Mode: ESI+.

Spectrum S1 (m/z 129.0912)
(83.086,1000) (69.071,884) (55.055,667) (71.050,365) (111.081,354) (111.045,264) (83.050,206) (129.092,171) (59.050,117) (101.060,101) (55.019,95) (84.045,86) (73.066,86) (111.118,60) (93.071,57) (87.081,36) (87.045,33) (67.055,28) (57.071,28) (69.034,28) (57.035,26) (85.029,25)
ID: Likely formula C7H12O2 ([M+H]+, ion C7H13O2+). Eluted at 14.2 min.
Peaks: 129.092 C7H13O2+ (precursor); 111.081 C7H11O+ loss of H2O; 101.060 C5H9O2+ loss of C2H4; 93.071 C7H9+ loss of 2 H2O; 83.086 C6H11+ loss of CH2O2; 83.050 C5H7O+ loss of C2H6O; 73.066 C4H9O+ loss of C3H4O; 71.050 C4H7O+ loss of C3H6O; 69.071 C5H9+ loss of C2H4O2; 59.050 C3H7O+ loss of C4H6O; 55.055 C4H7+ loss of C3H6O2; 55.019 C3H3O+ loss of C4H10O

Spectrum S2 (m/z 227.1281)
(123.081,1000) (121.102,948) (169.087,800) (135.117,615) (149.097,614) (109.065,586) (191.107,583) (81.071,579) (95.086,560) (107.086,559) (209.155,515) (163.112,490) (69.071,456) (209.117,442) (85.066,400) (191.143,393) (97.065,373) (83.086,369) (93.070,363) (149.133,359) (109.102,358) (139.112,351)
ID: Composition C12H19O4+; not identified further. Eluted at 14.3 min.
Peaks: 209.117 C12H17O3+ loss of H2O; 191.107 C12H15O2+ loss of 2 H2O; 169.087 C9H13O3+ loss of C3H6O; 163.112 C11H15O+ loss of CH2O2 + H2O; 149.133 C11H17+ loss of CH2O4; 149.097 C10H13O+ loss of C2H6O3; 139.112 C9H15O+ loss of C3H4O3; 135.117 C10H15+ loss of C2H4O4; 123.081 C8H11O+; 121.102 C9H13+; 109.102 C8H13+; 109.065 C7H9O+; 107.086 C8H11+; 97.065 C6H9O+; 95.086 C7H11+; 93.070 C7H9+; 85.066 C5H9O+; 83.086 C6H11+; 81.071 C6H9+; 69.071 C5H9+

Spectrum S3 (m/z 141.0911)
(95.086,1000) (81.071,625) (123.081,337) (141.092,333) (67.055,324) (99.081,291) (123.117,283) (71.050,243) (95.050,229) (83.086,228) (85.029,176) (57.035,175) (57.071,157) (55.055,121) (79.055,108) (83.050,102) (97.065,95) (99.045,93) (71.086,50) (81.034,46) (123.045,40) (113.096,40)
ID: Composition C8H13O2+; not identified further. Eluted at 14.3 min.
Peaks: 141.092 C8H13O2+ (precursor); 123.081 C8H11O+ loss of H2O; 99.081 C6H11O+ loss of C2H2O; 99.045 C5H7O2+ loss of C3H6; 97.065 C6H9O+ loss of C2H4O; 95.086 C7H11+ loss of CH2O2; 95.050 C6H7O+ loss of C2H6O; 85.029 C4H5O2+ loss of C4H8; 83.086 C6H11+ loss of C2H2O2; 83.050 C5H7O+ loss of C3H6O; 81.071 C6H9+ loss of C2H4O2; 81.034 C5H5O+ loss of C3H8O; 79.055 C6H7+ loss of C2H6O2; 71.086 C5H11+ loss of C3H2O2; 71.050 C4H7O+ loss of C4H6O; 67.055 C5H7+ loss of C3H6O2; 57.071 C4H9+ loss of C4H4O2; 57.035 C3H5O+ loss of C5H8O; 55.055 C4H7+ loss of C4H6O2

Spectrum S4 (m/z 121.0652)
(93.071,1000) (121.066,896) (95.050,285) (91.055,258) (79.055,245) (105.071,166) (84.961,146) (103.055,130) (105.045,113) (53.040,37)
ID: Composition C8H9O+; not identified further. Eluted at 14.3 min.
Peaks: 121.066 C8H9O+ (precursor); 103.055 C8H7+ loss of H2O; 95.050 C6H7O+ loss of C2H2; 93.071 C7H9+ loss of CO; 91.055 C7H7+ loss of CH2O; 79.055 C6H7+ loss of C2H2O

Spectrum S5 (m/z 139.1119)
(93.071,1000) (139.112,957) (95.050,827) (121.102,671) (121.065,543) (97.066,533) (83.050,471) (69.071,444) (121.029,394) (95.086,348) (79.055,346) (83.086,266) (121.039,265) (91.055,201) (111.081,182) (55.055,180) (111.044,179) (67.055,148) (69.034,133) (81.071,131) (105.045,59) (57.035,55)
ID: Composition C9H15O+; not identified further. Possibly formed in the source. Eluted at 14.3 min.
Peaks: 139.112 C9H15O+ (precursor); 121.102 C9H13+ loss of H2O; 111.081 C7H11O+ loss of C2H4; 97.066 C6H9O+ loss of C3H6; 95.086 C7H11+ loss of C2H4O; 95.050 C6H7O+ loss of C3H8; 93.071 C7H9+ loss of C2H6O; 91.055 C7H7+ loss of C2H8O; 83.086 C6H11+ loss of C3H4O; 83.050 C5H7O+ loss of C4H8; 81.071 C6H9+ loss of C3H6O; 79.055 C6H7+ loss of C3H8O; 69.071 C5H9+ loss of C4H6O; 69.034 C4H5O+ loss of C5H10; 67.055 C5H7+ loss of C4H8O; 57.035 C3H5O+ loss of C6H10; 55.055 C4H7+ loss of C5H8O

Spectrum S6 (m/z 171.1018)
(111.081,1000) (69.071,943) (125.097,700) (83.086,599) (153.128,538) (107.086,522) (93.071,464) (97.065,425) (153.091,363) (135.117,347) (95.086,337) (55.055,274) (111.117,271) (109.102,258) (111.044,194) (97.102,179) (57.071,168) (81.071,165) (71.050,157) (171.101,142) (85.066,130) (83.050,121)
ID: Likely formula C9H14O3 ([M+H]+, ion C9H15O3+). Eluted at 14.3 min.
Peaks: 171.101 C9H15O3+ (precursor); 153.091 C9H13O2+ loss of H2O; 125.097 C8H13O+ loss of CH2O2; 111.081 C7H11O+ loss of C2H4O2; 111.044 C6H7O2+ loss of C3H8O; 109.102 C8H13+ loss of CH2O3; 107.086 C8H11+ loss of CH2O2 + H2O; 97.102 C7H13+ loss of C2H2O3; 97.065 C6H9O+ loss of C3H6O2; 95.086 C7H11+ loss of C2H4O3; 93.071 C7H9+ loss of C2H6O3; 85.066 C5H9O+ loss of C4H6O2; 83.086 C6H11+ loss of C3H4O3; 83.050 C5H7O+ loss of C4H8O2; 81.071 C6H9+ loss of C3H6O3; 71.050 C4H7O+; 69.071 C5H9+; 57.071 C4H9+; 55.055 C4H7+
Possible structures for C9H14O3 [M+H]+ (probability): 4-hydroxybut-2-enyl 2-methylbut-2-enoate, CC=C(C)C(=O)OCC=CCO 18%; [(Z)-hex-2-enyl] 2-oxopropanoate, CCCC=CCOC(=O)C(C)=O 4%; none of these 78%

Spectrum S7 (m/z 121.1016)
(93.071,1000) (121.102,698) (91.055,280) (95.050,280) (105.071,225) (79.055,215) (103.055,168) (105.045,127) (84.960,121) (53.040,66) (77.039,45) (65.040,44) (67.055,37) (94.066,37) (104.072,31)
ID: Composition C9H13+; not identified further. Eluted at 14.3 min.
Peaks: 121.102 C9H13+ (precursor); 105.071 C8H9+ loss of CH4; 93.071 C7H9+ loss of C2H4; 91.055 C7H7+ loss of C2H6; 79.055 C6H7+ loss of C3H6; 77.039 C6H5+ loss of C3H8; 65.040 C5H5+ loss of C4H8; 53.040 C4H5+ loss of C5H8
Possible structures for C9H14O [M+H-H2O]+ (probability): 2-methylocta-3,5,7-trien-2-ol, C=CC=CC=CC(C)(C)O 6%; nona-3,5,7-trien-2-ol, CC=CC=CC=CC(C)O 6%; 2,6-dimethylhept-5-en-3-yn-2-ol, CC(C)=CC#CC(C)(C)O 4%; none of these 84%

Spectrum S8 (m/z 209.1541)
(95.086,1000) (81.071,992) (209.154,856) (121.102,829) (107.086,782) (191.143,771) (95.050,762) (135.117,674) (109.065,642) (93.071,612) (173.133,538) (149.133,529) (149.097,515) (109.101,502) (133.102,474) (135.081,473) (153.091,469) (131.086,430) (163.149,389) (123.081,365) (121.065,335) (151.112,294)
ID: Composition C13H21O2+; not identified further. Eluted at 14.3 min.
Peaks: 209.154 C13H21O2+ (precursor); 191.143 C13H19O+ loss of H2O; 173.133 C13H17+ loss of 2 H2O; 163.149 C12H19+ loss of CH2O2; 153.091 C9H13O2+ loss of C4H8; 151.112 C10H15O+ loss of C3H6O; 149.133 C11H17+ loss of C2H4O2; 149.097 C10H13O+ loss of C3H8O; 135.117 C10H15+ loss of C3H6O2; 135.081 C9H11O+ loss of C4H10O; 133.102 C10H13+ loss of C3H8O2; 131.086 C10H11+ loss of C3H10O2; 123.081 C8H11O+ loss of C5H10O; 121.102 C9H13+ loss of C4H8O2; 121.065 C8H9O+ loss of C5H12O; 109.101 C8H13+; 109.065 C7H9O+; 107.086 C8H11+; 95.086 C7H11+; 95.050 C6H7O+; 93.071 C7H9+; 81.071 C6H9+

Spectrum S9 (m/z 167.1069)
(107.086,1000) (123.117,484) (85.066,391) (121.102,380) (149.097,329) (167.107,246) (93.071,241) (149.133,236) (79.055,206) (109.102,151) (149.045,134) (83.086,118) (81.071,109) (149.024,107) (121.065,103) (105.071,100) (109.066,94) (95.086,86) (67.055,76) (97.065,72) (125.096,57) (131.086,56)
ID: Composition C10H15O2+; not identified further. Eluted at 14.3 min.
Peaks: 167.107 C10H15O2+ (precursor); 149.097 C10H13O+ loss of H2O; 131.086 C10H11+ loss of 2 H2O; 125.096 C8H13O+ loss of C2H2O; 123.117 C9H15+ loss of CO2; 121.102 C9H13+ loss of CH2O2; 121.065 C8H9O+ loss of C2H6O; 109.102 C8H13+ loss of C2H2O2; 109.066 C7H9O+ loss of C3H6O; 107.086 C8H11+ loss of C2H4O2; 105.071 C8H9+ loss of C2H6O2; 97.065 C6H9O+ loss of C4H6O; 95.086 C7H11+ loss of C3H4O2; 93.071 C7H9+ loss of C3H6O2; 85.066 C5H9O+ loss of C5H6O; 83.086 C6H11+ loss of C4H4O2; 81.071 C6H9+ loss of C4H6O2; 79.055 C6H7+ loss of C4H8O2; 67.055 C5H7+

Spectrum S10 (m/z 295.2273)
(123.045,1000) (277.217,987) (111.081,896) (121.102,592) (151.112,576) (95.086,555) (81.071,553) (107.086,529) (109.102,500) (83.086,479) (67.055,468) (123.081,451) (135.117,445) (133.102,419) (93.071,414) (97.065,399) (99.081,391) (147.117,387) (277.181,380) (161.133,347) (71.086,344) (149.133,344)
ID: Composition C18H31O3+; not identified further. Eluted at 14.3 min.
Peaks: 277.217 C18H29O2+ loss of H2O; 161.133 C12H17+; 151.112 C10H15O+; 149.133 C11H17+; 147.117 C11H15+; 135.117 C10H15+; 133.102 C10H13+; 123.081 C8H11O+; 123.045 C7H7O2+; 121.102 C9H13+; 111.081 C7H11O+; 109.102 C8H13+; 107.086 C8H11+; 99.081 C6H11O+; 97.065 C6H9O+; 95.086 C7H11+; 93.071 C7H9+; 83.086 C6H11+; 81.071 C6H9+; 71.086 C5H11+; 67.055 C5H7+

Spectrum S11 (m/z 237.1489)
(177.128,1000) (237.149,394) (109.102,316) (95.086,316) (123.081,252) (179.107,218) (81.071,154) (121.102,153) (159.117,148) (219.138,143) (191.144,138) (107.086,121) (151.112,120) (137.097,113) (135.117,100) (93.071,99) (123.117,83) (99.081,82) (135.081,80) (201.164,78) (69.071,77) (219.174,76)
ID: Composition C14H21O3+; not identified further. Eluted at 14.3 min.
Peaks: 237.149 C14H21O3+ (precursor); 219.138 C14H19O2+ loss of H2O; 191.144 C13H19O+ loss of CH2O2; 179.107 C11H15O2+ loss of C3H6O; 177.128 C12H17O+ loss of C2H4O2; 159.117 C12H15+ loss of C2H6O3; 151.112 C10H15O+ loss of C4H6O2; 137.097 C9H13O+; 135.117 C10H15+; 135.081 C9H11O+; 123.117 C9H15+; 123.081 C8H11O+; 121.102 C9H13+; 109.102 C8H13+; 107.086 C8H11+; 99.081 C6H11O+; 95.086 C7H11+; 93.071 C7H9+; 81.071 C6H9+; 69.071 C5H9+

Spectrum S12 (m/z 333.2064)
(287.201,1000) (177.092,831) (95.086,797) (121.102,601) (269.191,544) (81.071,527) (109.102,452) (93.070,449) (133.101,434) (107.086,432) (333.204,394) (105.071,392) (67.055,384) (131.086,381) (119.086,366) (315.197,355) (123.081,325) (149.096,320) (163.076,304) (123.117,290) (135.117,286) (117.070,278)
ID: Composition C20H29O4+; not identified further. Eluted at 14.3 min.
Peaks: 333.204 C20H29O4+ (precursor); 315.197 C20H27O3+ loss of H2O; 287.201 C19H27O2+ loss of CH2O2; 269.191 C19H25O+ loss of CH2O2 + H2O; 177.092 C11H13O2+; 163.076 C10H11O2+; 149.096 C10H13O+; 135.117 C10H15+; 133.101 C10H13+; 131.086 C10H11+; 123.117 C9H15+; 123.081 C8H11O+; 121.102 C9H13+; 119.086 C9H11+; 117.070 C9H9+; 109.102 C8H13+; 107.086 C8H11+; 105.071 C8H9+; 95.086 C7H11+; 93.070 C7H9+; 81.071 C6H9+; 67.055 C5H7+

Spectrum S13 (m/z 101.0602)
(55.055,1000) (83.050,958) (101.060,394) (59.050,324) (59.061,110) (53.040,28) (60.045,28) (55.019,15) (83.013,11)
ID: Likely formula C5H8O2 ([M+H]+, ion C5H9O2+). Class: Lactones. Eluted at 14.3 min.
Peaks: 101.060 C5H9O2+ (precursor); 83.050 C5H7O+ loss of H2O; 59.050 C3H7O+ loss of C2H2O; 55.055 C4H7+ loss of CH2O2
Possible structures for C5H8O2 [M+H]+ (probability): Gamma-Valerolactone, CC1CCC(=O)O1 27%; 4-ethyloxetan-2-one, CCC1CC(=O)O1 4%; 5-valerolactone, O=C1CCCCO1 4%; pent-2-enoic acid, CCC=CC(=O)O 4%; none of these 61%

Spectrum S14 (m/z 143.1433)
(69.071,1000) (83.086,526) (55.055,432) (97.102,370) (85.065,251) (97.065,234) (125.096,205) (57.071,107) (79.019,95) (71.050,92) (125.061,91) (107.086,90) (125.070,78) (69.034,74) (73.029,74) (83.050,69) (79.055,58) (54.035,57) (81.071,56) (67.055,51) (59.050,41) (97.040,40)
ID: Likely formula C9H18O ([M+H]+, ion C9H19O+). Eluted at 14.3 min.
Peaks: 97.102 C7H13+ loss of C2H6O; 85.065 C5H9O+ loss of C4H10; 83.086 C6H11+ loss of C3H8O; 81.071 C6H9+ loss of C3H10O; 71.050 C4H7O+ loss of C5H12; 69.071 C5H9+ loss of C4H10O; 67.055 C5H7+ loss of C4H12O; 59.050 C3H7O+ loss of C6H12; 57.071 C4H9+ loss of C5H10O; 55.055 C4H7+ loss of C5H12O

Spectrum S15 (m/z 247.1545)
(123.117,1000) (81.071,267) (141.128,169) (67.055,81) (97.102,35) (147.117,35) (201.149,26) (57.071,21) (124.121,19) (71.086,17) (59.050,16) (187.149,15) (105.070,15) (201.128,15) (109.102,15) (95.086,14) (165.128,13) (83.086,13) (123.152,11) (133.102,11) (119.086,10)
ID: Likely formula C12H22O5 ([M+H]+, ion C12H23O5+). Eluted at 14.3 min.
Peaks: 141.128 C9H17O+; 123.117 C9H15+; 81.071 C6H9+; 67.055 C5H7+

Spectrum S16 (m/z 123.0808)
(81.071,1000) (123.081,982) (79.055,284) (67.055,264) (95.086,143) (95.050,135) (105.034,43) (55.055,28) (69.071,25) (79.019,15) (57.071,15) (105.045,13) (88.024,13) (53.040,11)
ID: Composition C8H11O+; not identified further. Eluted at 14.3 min.
Peaks: 123.081 C8H11O+ (precursor); 95.086 C7H11+ loss of CO; 95.050 C6H7O+ loss of C2H4; 81.071 C6H9+ loss of C2H2O; 79.055 C6H7+ loss of C2H4O; 67.055 C5H7+ loss of C3H4O

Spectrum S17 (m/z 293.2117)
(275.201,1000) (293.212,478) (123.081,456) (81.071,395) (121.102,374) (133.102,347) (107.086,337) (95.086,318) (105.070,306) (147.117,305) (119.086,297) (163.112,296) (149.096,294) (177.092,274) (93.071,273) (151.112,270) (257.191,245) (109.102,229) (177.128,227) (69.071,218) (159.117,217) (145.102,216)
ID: Composition C18H29O3+; not identified further. Class: Fatty Acyls. Eluted at 14.3 min.
Peaks: 293.212 C18H29O3+ (precursor); 275.201 C18H27O2+ loss of H2O; 257.191 C18H25O+ loss of 2 H2O; 177.128 C12H17O+; 177.092 C11H13O2+; 163.112 C11H15O+; 159.117 C12H15+; 151.112 C10H15O+; 149.096 C10H13O+; 147.117 C11H15+; 145.102 C11H13+; 133.102 C10H13+; 123.081 C8H11O+; 121.102 C9H13+; 119.086 C9H11+; 109.102 C8H13+; 107.086 C8H11+; 105.070 C8H9+; 95.086 C7H11+; 93.071 C7H9+; 81.071 C6H9+; 69.071 C5H9+

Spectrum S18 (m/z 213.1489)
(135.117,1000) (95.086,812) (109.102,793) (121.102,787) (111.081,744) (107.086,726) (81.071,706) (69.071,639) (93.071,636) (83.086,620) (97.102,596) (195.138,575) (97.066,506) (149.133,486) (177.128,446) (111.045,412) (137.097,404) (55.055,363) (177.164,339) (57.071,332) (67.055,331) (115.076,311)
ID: Composition C12H21O3+; not identified further. Eluted at 14.3 min.
Peaks: 195.138 C12H19O2+ loss of H2O; 177.128 C12H17O+ loss of 2 H2O; 149.133 C11H17+ loss of CH2O2 + H2O; 137.097 C9H13O+ loss of C3H8O2; 135.117 C10H15+ loss of C2H6O3; 121.102 C9H13+ loss of C3H8O3; 115.076 C6H11O2+ loss of C6H10O; 111.081 C7H11O+; 111.045 C6H7O2+; 109.102 C8H13+; 107.086 C8H11+; 97.102 C7H13+; 97.066 C6H9O+; 95.086 C7H11+; 93.071 C7H9+; 83.086 C6H11+; 81.071 C6H9+; 69.071 C5H9+; 67.055 C5H7+; 57.071 C4H9+; 55.055 C4H7+

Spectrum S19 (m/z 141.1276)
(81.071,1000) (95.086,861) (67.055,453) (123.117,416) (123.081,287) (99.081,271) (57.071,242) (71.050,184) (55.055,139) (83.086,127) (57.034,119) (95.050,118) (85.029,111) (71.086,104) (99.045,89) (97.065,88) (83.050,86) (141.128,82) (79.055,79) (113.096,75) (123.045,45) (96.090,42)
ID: Composition C9H17O+; not identified further. Eluted at 14.4 min.
Peaks: 141.128 C9H17O+ (precursor); 123.117 C9H15+ loss of H2O; 113.096 C7H13O+ loss of C2H4; 99.081 C6H11O+ loss of C3H6; 97.065 C6H9O+ loss of C3H8; 95.086 C7H11+ loss of C2H6O; 83.086 C6H11+ loss of C3H6O; 83.050 C5H7O+ loss of C4H10; 81.071 C6H9+ loss of C3H8O; 79.055 C6H7+ loss of C3H10O; 71.086 C5H11+ loss of C4H6O; 71.050 C4H7O+ loss of C5H10; 67.055 C5H7+ loss of C4H10O; 57.071 C4H9+ loss of C5H8O; 57.034 C3H5O+ loss of C6H12; 55.055 C4H7+ loss of C5H10O

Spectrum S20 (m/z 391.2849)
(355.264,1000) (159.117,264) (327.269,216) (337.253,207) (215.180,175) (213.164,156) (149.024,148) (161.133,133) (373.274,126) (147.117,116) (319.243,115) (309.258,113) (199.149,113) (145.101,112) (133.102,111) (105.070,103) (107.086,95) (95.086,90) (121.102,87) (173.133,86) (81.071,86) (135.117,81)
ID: Likely formula C24H38O4 ([M+H]+, ion C24H39O4+). Class: Steroids and steroid derivatives. Eluted at 14.4 min.
Peaks: 373.274 C24H37O3+ loss of H2O; 355.264 C24H35O2+ loss of 2 H2O; 337.253 C24H33O+ loss of 3 H2O; 327.269 C23H35O+ loss of CH2O2 + H2O; 319.243 C24H31+ loss of H8O4; 309.258 C23H33+ loss of CH6O4; 215.180 C16H23+; 213.164 C16H21+; 199.149 C15H19+; 173.133 C13H17+; 161.133 C12H17+; 159.117 C12H15+; 149.024 C8H5O3+; 147.117 C11H15+; 145.101 C11H13+; 135.117 C10H15+; 133.102 C10H13+; 121.102 C9H13+; 107.086 C8H11+; 105.070 C8H9+; 95.086 C7H11+; 81.071 C6H9+
Possible structures for C24H38O4 [M+H]+ (probability): CC(CCC(=O)O)C1CCC2C3CC(=O)C4CC(O)CCC4(C)C3CCC12C 9%; 3beta,7beta-Dihydroxychol-5-en-24-oic Acid, CC(CCC(=O)O)C1CCC2C3C(O)C=C4CC(O)CCC4(C)C3CCC12C 5%; none of these 86%

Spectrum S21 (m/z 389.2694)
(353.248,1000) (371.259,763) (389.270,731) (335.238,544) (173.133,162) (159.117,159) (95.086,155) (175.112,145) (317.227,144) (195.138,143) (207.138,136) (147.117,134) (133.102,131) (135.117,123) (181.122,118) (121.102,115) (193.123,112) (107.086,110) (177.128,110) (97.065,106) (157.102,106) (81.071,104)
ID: Composition C24H37O4+; not identified further. Class: Steroids and steroid derivatives. Eluted at 14.4 min.
Peaks: 389.270 C24H37O4+ (precursor); 371.259 C24H35O3+ loss of H2O; 353.248 C24H33O2+ loss of 2 H2O; 335.238 C24H31O+ loss of 3 H2O; 317.227 C24H29+ loss of H8O4; 207.138 C13H19O2+; 195.138 C12H19O2+; 193.123 C12H17O2+; 181.122 C11H17O2+; 177.128 C12H17O+; 175.112 C12H15O+; 173.133 C13H17+; 159.117 C12H15+; 157.102 C12H13+; 147.117 C11H15+; 135.117 C10H15+; 133.102 C10H13+; 121.102 C9H13+; 107.086 C8H11+; 97.065 C6H9O+; 95.086 C7H11+; 81.071 C6H9+

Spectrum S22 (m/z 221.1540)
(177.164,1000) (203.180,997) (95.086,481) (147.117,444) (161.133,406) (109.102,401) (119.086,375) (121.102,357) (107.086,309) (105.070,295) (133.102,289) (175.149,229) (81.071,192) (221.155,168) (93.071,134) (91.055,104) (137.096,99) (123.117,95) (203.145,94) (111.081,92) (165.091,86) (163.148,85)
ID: Composition C14H21O2+; not identified further. Eluted at 14.4 min.
Peaks: 221.155 C14H21O2+ (precursor); 203.145 C14H19O+ loss of H2O; 177.164 C13H21+ loss of CO2; 175.149 C13H19+ loss of CH2O2; 165.091 C10H13O2+ loss of C4H8; 163.148 C12H19+ loss of C2H2O2; 161.133 C12H17+ loss of C2H4O2; 147.117 C11H15+ loss of C3H6O2; 137.096 C9H13O+ loss of C5H8O; 133.102 C10H13+ loss of C4H8O2; 123.117 C9H15+ loss of C5H6O2; 121.102 C9H13+; 119.086 C9H11+; 111.081 C7H11O+; 109.102 C8H13+; 107.086 C8H11+; 105.070 C8H9+; 95.086 C7H11+; 93.071 C7H9+; 91.055 C7H7+; 81.071 C6H9+

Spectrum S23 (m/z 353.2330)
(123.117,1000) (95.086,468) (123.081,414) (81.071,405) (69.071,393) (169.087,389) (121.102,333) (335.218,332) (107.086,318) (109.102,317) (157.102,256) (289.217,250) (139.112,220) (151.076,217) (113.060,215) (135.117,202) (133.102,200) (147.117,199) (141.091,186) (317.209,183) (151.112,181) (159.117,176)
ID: Likely formula C20H32O5 ([M+H]+, ion C20H33O5+). Eluted at 14.4 min.
Peaks: 289.217 C19H29O2+ loss of CH2O2 + H2O; 169.087 C9H13O3+; 159.117 C12H15+; 157.102 C12H13+; 151.112 C10H15O+; 151.076 C9H11O2+; 147.117 C11H15+; 141.091 C8H13O2+; 139.112 C9H15O+; 135.117 C10H15+; 133.102 C10H13+; 123.117 C9H15+; 123.081 C8H11O+; 121.102 C9H13+; 113.060 C6H9O2+; 109.102 C8H13+; 107.086 C8H11+; 95.086 C7H11+; 81.071 C6H9+; 69.071 C5H9+

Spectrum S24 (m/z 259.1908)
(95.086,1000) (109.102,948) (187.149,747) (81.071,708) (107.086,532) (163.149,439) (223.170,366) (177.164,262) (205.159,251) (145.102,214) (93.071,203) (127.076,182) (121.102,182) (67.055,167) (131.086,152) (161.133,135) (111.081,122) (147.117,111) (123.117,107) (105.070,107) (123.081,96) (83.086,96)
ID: Level 3: related to the [M+H]+ ion of 8-hydroxy-8-(3-octyloxiran-2-yl)octanoic acid, CCCCCCCCC1OC1C(O)CCCCCCC(=O)O, with -C4H8 (-56.0626 Da). (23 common, 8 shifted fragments) That gives C14H26O4 ([M+H]+). The scaffold is a hypothesis. Eluted at 14.4 min.
Peaks: 223.170 C14H23O2+ loss of 2 H2O; 205.159 C14H21O+ loss of 3 H2O; 187.149 C14H19+ loss of H8O4; 177.164 C13H21+ loss of CH6O4; 161.133 C12H17+ loss of C2H10O4; 147.117 C11H15+; 131.086 C10H11+; 123.117 C9H15+; 123.081 C8H11O+; 121.102 C9H13+; 111.081 C7H11O+; 109.102 C8H13+; 107.086 C8H11+; 105.070 C8H9+; 95.086 C7H11+; 93.071 C7H9+; 83.086 C6H11+; 81.071 C6H9+; 67.055 C5H7+

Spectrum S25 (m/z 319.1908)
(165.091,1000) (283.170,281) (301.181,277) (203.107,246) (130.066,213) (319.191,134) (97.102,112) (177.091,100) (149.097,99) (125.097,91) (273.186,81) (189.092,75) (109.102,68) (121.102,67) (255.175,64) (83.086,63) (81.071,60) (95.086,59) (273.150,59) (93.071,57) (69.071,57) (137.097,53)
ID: Composition C19H27O4+; not identified further. Eluted at 14.4 min.
Peaks: 319.191 C19H27O4+ (precursor); 301.181 C19H25O3+ loss of H2O; 283.170 C19H23O2+ loss of 2 H2O; 273.186 C18H25O2+ loss of CH2O2; 273.150 C17H21O3+ loss of C2H6O; 255.175 C18H23O+ loss of CH2O2 + H2O; 203.107 C13H15O2+; 189.092 C12H13O2+; 177.091 C11H13O2+; 165.091 C10H13O2+; 149.097 C10H13O+; 137.097 C9H13O+; 125.097 C8H13O+; 121.102 C9H13+; 109.102 C8H13+; 97.102 C7H13+; 95.086 C7H11+; 93.071 C7H9+; 83.086 C6H11+; 81.071 C6H9+; 69.071 C5H9+

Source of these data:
Organism: Mus musculus
Mass spectrometer: Q-Exactive
Study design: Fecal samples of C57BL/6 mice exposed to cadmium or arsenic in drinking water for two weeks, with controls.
Sample: strain: C57BL/6; medium: drinking water; method: nanoLC Q-Exactive positive DDA; time: 2 weeks exposure; material: feces
Title: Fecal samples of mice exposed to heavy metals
